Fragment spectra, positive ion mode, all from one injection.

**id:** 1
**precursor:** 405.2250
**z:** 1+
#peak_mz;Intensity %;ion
95.086;4;C7H11+
107.086;4;C8H11+
109.065;5;C7H9O+
121.102;4;
123.081;14;
203.104;14;C11H16NaO2+
261.146;12;C14H22NaO3+
317.209;13;C18H30NaO3+ (loss of C3H4O3)
387.217;6;
405.225;100;C21H34NaO6+ (precursor)
$$$$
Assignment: Ion C21H34NaO6+, likely [M+Na]+ of C21H34O6; structure open. Eluted at 8.9 min.

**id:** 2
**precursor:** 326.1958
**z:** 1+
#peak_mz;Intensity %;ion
121.101;6;
123.081;6;
127.076;100;C7H11O2+
139.039;5;C7H7O3+
149.023;11;C8H5O3+
179.107;6;C11H15O2+
207.102;17;C12H15O3+
223.096;6;C12H15O4+
263.164;8;C16H23O3+ (loss of CH5NO2)
326.197;19;C17H28NO5+ (precursor)
$$$$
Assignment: The ion is C17H28NO5+. Eluted at 9.1 min.

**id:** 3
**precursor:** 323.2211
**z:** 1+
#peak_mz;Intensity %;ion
91.055;42;C7H7+
105.070;38;C8H9+
119.086;44;C9H11+
121.101;57;
133.101;100;C10H13+
135.117;36;C10H15+
147.117;71;C11H15+
213.164;73;C16H21+
231.174;73;C16H23O+ (loss of C3H8O3)
323.221;66;C19H31O4+ (precursor)
$$$$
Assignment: The ion is C19H31O4+. Eluted at 9.2 min.

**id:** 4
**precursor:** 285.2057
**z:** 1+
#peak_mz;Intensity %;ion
95.086;30;C7H11+
97.102;31;C7H13+
109.101;37;C8H13+
111.117;34;C8H15+
137.096;26;C9H13O+
155.107;28;C9H15O2+
203.179;54;C15H23+ (loss of CH6O4)
221.190;100;C15H25O+ (loss of CH2O2 + H2O)
249.185;46;C16H25O2+ (loss of 2 H2O)
267.195;24;C16H27O3+ (loss of H2O)
$$$$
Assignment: The ion is C16H29O4+. Eluted at 9.3 min.

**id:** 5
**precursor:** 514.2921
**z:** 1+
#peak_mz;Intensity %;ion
86.097;12;C5H12N+
89.060;6;
104.107;20;C5H14NO+
123.081;2;
125.000;5;C2H6O4P+
133.086;4;
171.138;100;C10H19O2+
184.073;61;C5H15NO4P+
496.283;2;
514.296;4;C26H45NO7P+ (precursor)
$$$$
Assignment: Lipid: LPC 18:5 (C26H44NO7P, [M+H]+). Eluted at 9.3 min.

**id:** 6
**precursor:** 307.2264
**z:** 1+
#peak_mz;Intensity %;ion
81.071;53;C6H9+
93.070;50;C7H9+
95.086;64;C7H11+
107.086;48;C8H11+
109.102;49;C8H13+
121.101;71;
123.081;44;
135.117;47;C10H15+
215.179;47;C16H23+ (loss of C3H8O3)
307.226;100;C19H31O3+ (precursor)
$$$$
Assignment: The ion is C19H31O3+. Eluted at 9.5 min.

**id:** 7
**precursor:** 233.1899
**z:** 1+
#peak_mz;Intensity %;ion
93.070;26;C7H9+
131.086;27;C10H11+
135.081;40;C9H11O+ (loss of C7H14)
135.117;32;C10H15+ (loss of C6H10O)
159.080;28;
159.117;24;C12H15+ (loss of C4H10O)
187.112;28;
205.122;42;
215.179;60;C16H23+ (loss of H2O)
233.190;100;C16H25O+ (precursor)
$$$$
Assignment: The ion is C16H25O+. Eluted at 9.5 min.

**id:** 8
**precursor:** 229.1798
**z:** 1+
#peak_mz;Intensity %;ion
81.070;20;C6H9+
95.086;56;C7H11+
109.102;18;C8H13+
123.081;40;
137.132;42;C10H17+ (loss of C3H8O3)
141.091;75;C8H13O2+ (loss of C5H12O)
155.143;100;C10H19O+ (loss of C3H6O2)
169.159;19;C11H21O+ (loss of C2H4O2)
176.151;21;
197.154;79;C12H21O2+ (loss of CH4O)
$$$$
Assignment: Ion C13H25O3+, likely [M+H]+ of C13H24O3; structure open. Eluted at 9.5 min.

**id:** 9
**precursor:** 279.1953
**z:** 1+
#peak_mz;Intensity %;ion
95.086;14;C7H11+
107.086;9;C8H11+
109.101;29;C8H13+
121.101;8;
177.091;8;C11H13O2+
219.138;15;C14H19O2+ (loss of C3H8O)
223.133;20;C13H19O3+ (loss of C4H8)
233.153;57;C15H21O2+ (loss of C2H6O)
261.185;23;C17H25O2+ (loss of H2O)
279.195;100;C17H27O3+ (precursor)
$$$$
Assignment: Level 3: related to the [M+H]+ ion of b-Caryophyllene oxide, C=C1CCC2OC2(C)CCC2C1CC2(C)C, with +C2H2O2 (+58.0055 Da). So [M+H]+ of C17H26O3. The link is tentative. Eluted at 9.5 min.

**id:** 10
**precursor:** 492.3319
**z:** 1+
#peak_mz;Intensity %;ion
86.097;8;
91.055;3;C7H7+
100.113;8;C6H14N+
104.107;19;
125.000;3;
144.102;6;C7H14NO2+
162.113;3;C7H16NO3+
184.073;47;
236.149;11;C10H22NO5+
492.332;100;C28H46NO6+ (precursor)
$$$$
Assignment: Level 3: LDGTS 18:5 | C28H45NO6 | [M+H]+. Double-bond position and branching are not determined. Eluted at 9.5 min.

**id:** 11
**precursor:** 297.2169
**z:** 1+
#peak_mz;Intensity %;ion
81.070;5;C6H9+
95.086;7;C7H11+
107.086;4;C8H11+
109.101;9;C8H13+
121.101;5;
138.128;16;C9H16N+
142.086;7;C7H12NO2+
168.138;4;C10H18NO+
267.207;20;C15H27N2O2+ (loss of CH2O)
297.217;100;C16H29N2O3+ (precursor)
$$$$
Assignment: The ion is C16H29N2O3+. Eluted at 9.6 min.

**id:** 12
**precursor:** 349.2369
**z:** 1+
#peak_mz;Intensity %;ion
119.086;44;C9H11+
121.101;44;
131.086;42;C10H11+
145.101;44;C11H13+
173.132;45;C13H17+
215.179;100;C16H23+
229.195;50;C17H25+
239.179;65;C18H23+
257.190;92;C18H25O+ (loss of C3H8O3)
349.237;92;C21H33O4+ (precursor)
$$$$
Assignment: The ion is C21H33O4+. Eluted at 9.6 min.

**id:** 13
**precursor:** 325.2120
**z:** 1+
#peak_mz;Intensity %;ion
95.086;12;C7H11+
109.102;12;C8H13+
121.101;14;
135.117;12;C10H15+
138.128;15;C9H16N+
209.115;13;
223.144;39;C12H19N2O2+
293.186;34;C16H25N2O3+ (loss of CH4O)
295.201;20;C16H27N2O3+ (loss of CH2O)
325.212;100;C17H29N2O4+ (precursor)
$$$$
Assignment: The ion is C17H29N2O4+. Possibly formed in the source. Eluted at 9.7 min.

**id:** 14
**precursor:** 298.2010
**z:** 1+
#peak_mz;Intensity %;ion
81.070;6;C6H9+
95.086;12;C7H11+
109.101;5;C8H13+
137.096;100;C9H13O+
141.055;5;C7H9O3+
179.107;23;C11H15O2+
197.117;7;C11H17O3+
239.237;5;
280.263;25;
281.175;4;
$$$$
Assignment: Ion C16H28NO4+, likely [M+NH4]+ of C16H24O4; structure open. Eluted at 9.7 min.

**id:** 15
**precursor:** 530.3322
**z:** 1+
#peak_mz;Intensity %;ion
81.070;49;C6H9+
105.070;59;C8H9+
119.086;63;C9H11+
121.101;57;
133.101;63;C10H13+
147.117;60;C11H15+
161.132;95;C12H17+
175.148;72;C13H19+
241.195;100;C18H25+
259.205;97;C18H27O+
$$$$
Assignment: Ion C27H48NO9+, likely [M+NH4]+ of C27H44O9; structure open. Eluted at 9.8 min.

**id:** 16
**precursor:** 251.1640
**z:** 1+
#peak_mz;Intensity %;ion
95.086;19;C7H11+
107.086;15;C8H11+
109.101;18;C8H13+
119.086;15;C9H11+
123.081;49;
147.117;15;C11H15+
159.117;18;C12H15+ (loss of C3H8O3)
195.102;46;C11H15O3+ (loss of C4H8)
233.153;21;C15H21O2+ (loss of H2O)
251.165;100;C15H23O3+ (precursor)
$$$$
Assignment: Ion C15H23O3+, likely [M+H]+ of C15H22O3; structure open. Eluted at 9.8 min.

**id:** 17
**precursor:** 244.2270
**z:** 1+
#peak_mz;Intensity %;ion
81.070;17;C6H9+
83.086;10;C6H11+
85.102;18;C6H13+
95.086;34;C7H11+
109.102;26;C8H13+
183.175;10;C12H23O+ (loss of C2H7NO)
226.180;22;
226.216;25;
227.200;100;C14H27O2+ (loss of NH3)
244.227;78;C14H30NO2+ (precursor)
$$$$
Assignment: The ion is C14H30NO2+. Eluted at 9.9 min.

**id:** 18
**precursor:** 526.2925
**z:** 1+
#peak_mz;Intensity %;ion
79.055;19;C6H7+
81.070;16;C6H9+
91.055;21;C7H7+
93.070;21;C7H9+
95.086;14;C7H11+
105.070;14;C8H9+
119.086;15;C9H11+
131.086;13;C10H11+
184.073;39;C5H15NO4P+
385.274;100;C25H37O3+
$$$$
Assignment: The ion is C27H45NO7P+. Likely class: Glycerophospholipids. Eluted at 9.9 min.

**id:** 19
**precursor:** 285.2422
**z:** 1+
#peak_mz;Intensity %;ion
81.070;39;C6H9+
83.086;15;C6H11+
85.102;19;C6H13+
95.086;51;C7H11+
97.102;14;C7H13+
109.101;33;C8H13+
119.086;14;C9H11+
133.101;14;C10H13+
235.169;17;
285.242;100;C17H33O3+ (precursor)
$$$$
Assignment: The ion is C17H33O3+. Eluted at 9.9 min.

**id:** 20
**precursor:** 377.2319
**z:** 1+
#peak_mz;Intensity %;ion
109.065;100;C7H9O+
109.102;6;C8H13+
123.081;11;
137.060;38;C8H9O2+
151.075;7;C9H11O2+
169.086;7;C9H13O3+
207.138;8;C13H19O2+
235.133;8;C14H19O3+
345.206;13;C21H29O4+ (loss of CH4O)
377.229;14;C22H33O5+ (precursor)
$$$$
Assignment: The ion is C22H33O5+. Eluted at 10.0 min.

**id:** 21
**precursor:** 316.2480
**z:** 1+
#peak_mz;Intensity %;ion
88.076;2;C4H10NO+
95.086;4;C7H11+
109.102;2;C8H13+
116.071;41;C5H10NO2+
134.081;100;C5H12NO3+
227.201;25;C14H27O2+ (loss of C3H7NO2)
249.185;4;
267.196;3;
298.239;2;
316.247;3;C17H34NO4+ (precursor)
$$$$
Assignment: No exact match. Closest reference: Lauryl diethanolamide, CCCCCCCCCCCC(=O)N(CCO)CCO ([M+H]+ 288.2533), shifted by +27.9949 (+CO). Formula C17H33NO4, [M+H]+. The scaffold is a hypothesis. Eluted at 10.2 min.

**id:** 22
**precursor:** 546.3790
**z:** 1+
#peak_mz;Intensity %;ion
79.055;3;C6H7+
81.070;2;C6H9+
91.055;3;C7H7+
93.070;2;C7H9+
100.112;7;C6H14N+
104.107;12;
132.102;3;C6H14NO2+
144.102;6;C7H14NO2+
236.149;10;C10H22NO5+
546.377;100;C32H52NO6+ (precursor)
$$$$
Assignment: LDGTS 22:6, C32H51NO6, [M+H]+; lyso-DGTS or lyso-DGTA betaine lipid by its class-specific fragments. Eluted at 10.2 min.

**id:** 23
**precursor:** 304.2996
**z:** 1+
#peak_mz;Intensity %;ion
91.055;47;C7H7+
212.237;27;C14H30N+ (loss of C7H8)
286.151;1;
304.300;100;C21H38N+ (precursor)
$$$$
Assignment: The ion is C21H38N+. Likely class: Benzene and substituted derivatives. Eluted at 10.3 min.

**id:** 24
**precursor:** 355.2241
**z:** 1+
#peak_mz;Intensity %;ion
83.086;27;C6H11+
95.086;8;C7H11+
98.985;34;H4O4P+
101.097;25;C6H13O+
109.101;11;C8H13+
143.010;18;C2H8O5P+
199.073;100;C6H16O5P+
255.136;22;C10H24O5P+
299.161;10;
355.225;9;C16H36O6P+ (precursor)
$$$$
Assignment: Ion C16H36O6P+, likely [M+H]+ of C16H35O6P; structure open. Likely class: Organic phosphoric acids and derivatives. Eluted at 10.3 min.
Candidates for C16H35O6P [M+H]+, with the chance of each: 0.22 CCCCOCCOP(=O)(OCCCC)OCCOCCCC (in silico); 0.78 other

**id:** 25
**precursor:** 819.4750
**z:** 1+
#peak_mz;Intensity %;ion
146.982;17;
184.073;2;
203.044;3;
221.055;5;C6H15NaO5P+
321.143;16;
421.232;100;C18H39NaO7P+
$$$$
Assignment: The ion is C36H78NaO14P2+. Likely class: Organic phosphoric acids and derivatives. Eluted at 10.4 min.

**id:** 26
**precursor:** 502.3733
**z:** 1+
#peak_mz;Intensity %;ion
85.102;13;C6H13+
89.060;50;
121.065;28;C8H9O+
133.086;31;
165.091;20;C10H13O2+
247.206;12;C17H27O+
291.232;20;
359.207;21;C18H31O7+
485.348;12;C27H49O7+ (loss of NH3)
502.374;100;C27H52NO7+ (precursor)
$$$$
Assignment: The ion is C27H52NO7+. Eluted at 10.6 min.

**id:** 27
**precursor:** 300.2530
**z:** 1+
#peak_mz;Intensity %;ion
85.102;1;
86.061;100;C4H8NO+
89.060;1;
95.086;2;
109.101;1;
118.086;7;C5H12NO2+
227.200;1;
268.227;17;C16H30NO2+ (loss of CH4O)
300.253;15;C17H34NO3+ (precursor)
$$$$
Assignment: Ion C17H34NO3+, likely [M+H]+ of C17H33NO3; structure open. Eluted at 10.7 min.

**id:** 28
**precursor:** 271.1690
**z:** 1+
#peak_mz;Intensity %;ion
109.065;5;C7H9O+
121.101;5;
149.060;52;C9H9O2+
149.096;5;C10H13O+
159.117;4;C12H15+
173.096;4;C12H13O+ (loss of C6H10O)
213.127;4;C15H17O+ (loss of C3H6O)
215.107;5;C14H15O2+ (loss of C4H8)
229.158;6;C16H21O+ (loss of C2H2O)
271.169;100;C18H23O2+ (precursor)
$$$$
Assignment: The ion is C18H23O2+. Eluted at 10.7 min.

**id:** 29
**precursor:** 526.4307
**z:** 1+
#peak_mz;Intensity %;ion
85.102;5;C6H13+
87.045;4;
89.060;100;
95.086;4;C7H11+
133.086;70;
177.112;15;
227.201;72;C14H27O2+
239.149;3;
283.175;3;
327.201;33;C14H31O8+
$$$$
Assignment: Ion C27H60NO8+, likely [M+NH4]+ of C27H56O8; structure open. Likely class: Organooxygen compounds. Eluted at 11.0 min.
Candidates for C27H56O8 [M+NH4]+, with the chance of each: 0.45 CCCCCCCCCCCCCOCCOCCOCCOCCOCCOCCOCCO; 0.06 CC(C)CCCCCCCCCCOCCOCCOCCOCCOCCOCCOCCO; 0.49 other

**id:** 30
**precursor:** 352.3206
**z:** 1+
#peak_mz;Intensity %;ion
81.070;91;C6H9+
83.086;23;C6H11+
95.086;93;C7H11+
109.101;54;C8H13+
121.101;18;
123.117;30;C9H15+
142.159;25;
317.284;20;C22H37O+ (loss of H2O + NH3)
335.294;100;C22H39O2+ (loss of NH3)
352.322;22;C22H42NO2+ (precursor)
$$$$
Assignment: The ion is C22H42NO2+. Eluted at 11.0 min.

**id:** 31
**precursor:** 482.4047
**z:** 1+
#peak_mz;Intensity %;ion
85.102;12;C6H13+
87.045;3;
89.060;100;
95.086;4;C7H11+
133.086;59;
177.112;15;
227.200;56;C14H27O2+
271.263;4;
283.175;30;C12H27O7+
465.379;11;C25H53O7+ (loss of NH3)
$$$$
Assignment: Ion C25H56NO7+, likely [M+NH4]+ of C25H52O7; structure open. Likely class: Organooxygen compounds. Eluted at 11.0 min.
Candidates for C25H52O7 [M+NH4]+, with the chance of each: 0.30 CCCCCCCCCCCCCOCCOCCOCCOCCOCCOCCO; 0.09 CC(C)CCCCCCCCCCOCCOCCOCCOCCOCCOCCO; 0.61 other

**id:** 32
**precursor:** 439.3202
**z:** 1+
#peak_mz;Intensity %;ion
89.060;7;
95.086;4;C7H11+
109.101;8;C8H13+
149.132;5;C11H17+
195.138;7;C12H19O2+
243.138;4;
297.185;22;C20H25O2+
327.195;5;
353.247;100;C24H33O2+ (loss of C5H10O)
439.321;42;C29H43O3+ (precursor)
$$$$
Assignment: The ion is C29H43O3+. Eluted at 11.1 min.

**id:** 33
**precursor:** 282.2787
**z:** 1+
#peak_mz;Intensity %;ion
81.070;34;C6H9+
83.086;55;C6H11+
95.086;39;C7H11+
97.102;57;C7H13+
121.101;26;
135.117;34;C10H15+
149.132;25;C11H17+
247.242;43;C18H31+ (loss of H2O + NH3)
265.252;35;C18H33O+ (loss of NH3)
282.279;100;C18H36NO+ (precursor)
$$$$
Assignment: The ion is C18H36NO+. Likely class: Fatty Acyls. Possibly formed in the source. Eluted at 11.2 min.

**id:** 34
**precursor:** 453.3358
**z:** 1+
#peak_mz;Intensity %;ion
89.060;14;
95.086;4;C7H11+
109.101;10;C8H13+
133.086;7;
149.133;5;C11H17+
195.138;11;C12H19O2+
257.154;5;C17H21O2+
311.200;28;C21H27O2+
367.263;100;C25H35O2+ (loss of C5H10O)
453.337;41;C30H45O3+ (precursor)
$$$$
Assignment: The ion is C30H45O3+. Eluted at 11.3 min.

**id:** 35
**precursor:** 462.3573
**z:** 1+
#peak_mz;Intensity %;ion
145.065;23;C10H9O+
201.127;14;C14H17O+
231.138;66;C15H19O2+
233.117;51;C14H17O3+
257.190;27;C18H25O+
287.200;71;C19H27O2+
289.180;100;C18H25O3+
333.206;55;C20H29O4+
343.263;40;C23H35O2+
389.268;27;C24H37O4+ (loss of C4H11N)
$$$$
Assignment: The ion is C28H48NO4+. Likely class: Benzene and substituted derivatives. Eluted at 11.5 min.

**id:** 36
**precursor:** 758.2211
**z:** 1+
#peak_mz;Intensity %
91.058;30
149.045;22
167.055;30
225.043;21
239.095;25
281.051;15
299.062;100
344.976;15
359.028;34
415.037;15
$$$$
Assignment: Unassigned. Eluted at 11.6 min.

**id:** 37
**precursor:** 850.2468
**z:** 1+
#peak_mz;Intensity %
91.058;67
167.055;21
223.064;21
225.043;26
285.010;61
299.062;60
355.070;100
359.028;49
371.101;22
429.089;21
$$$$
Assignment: No annotation. Eluted at 11.6 min.

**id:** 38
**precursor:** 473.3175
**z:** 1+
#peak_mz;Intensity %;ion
81.070;1;
109.102;1;
249.067;30;C13H14O3P+
298.188;1;
305.130;46;C17H22O3P+
361.192;100;C21H30O3P+
417.255;30;C25H38O3P+ (loss of C4H8)
473.315;7;C29H46O3P+ (precursor)
$$$$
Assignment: Ion C29H46O3P+, likely [M+H]+ of C29H45O3P; structure open. Eluted at 11.7 min.
Candidates for C29H45O3P [M+H]+, with the chance of each: 0.25 CC(C)(C)c1ccc(OP(C)(=O)Oc2ccc(C(C)(C)C)cc2C(C)(C)C)c(C(C)(C)C)c1; 0.14 bis(2,4-ditert-butylphenyl) methyl phosphite, COP(Oc1ccc(C(C)(C)C)cc1C(C)(C)C)Oc1ccc(C(C)(C)C)cc1C(C)(C)C; 0.11 Cc1cc(C(C)(C)C)c(OP(O)Oc2ccc(C(C)(C)C)cc2C(C)(C)C)c(C(C)(C)C)c1; 0.50 other

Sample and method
Source given for the study: environmental samples
Instrument: Q Exactive
Preparation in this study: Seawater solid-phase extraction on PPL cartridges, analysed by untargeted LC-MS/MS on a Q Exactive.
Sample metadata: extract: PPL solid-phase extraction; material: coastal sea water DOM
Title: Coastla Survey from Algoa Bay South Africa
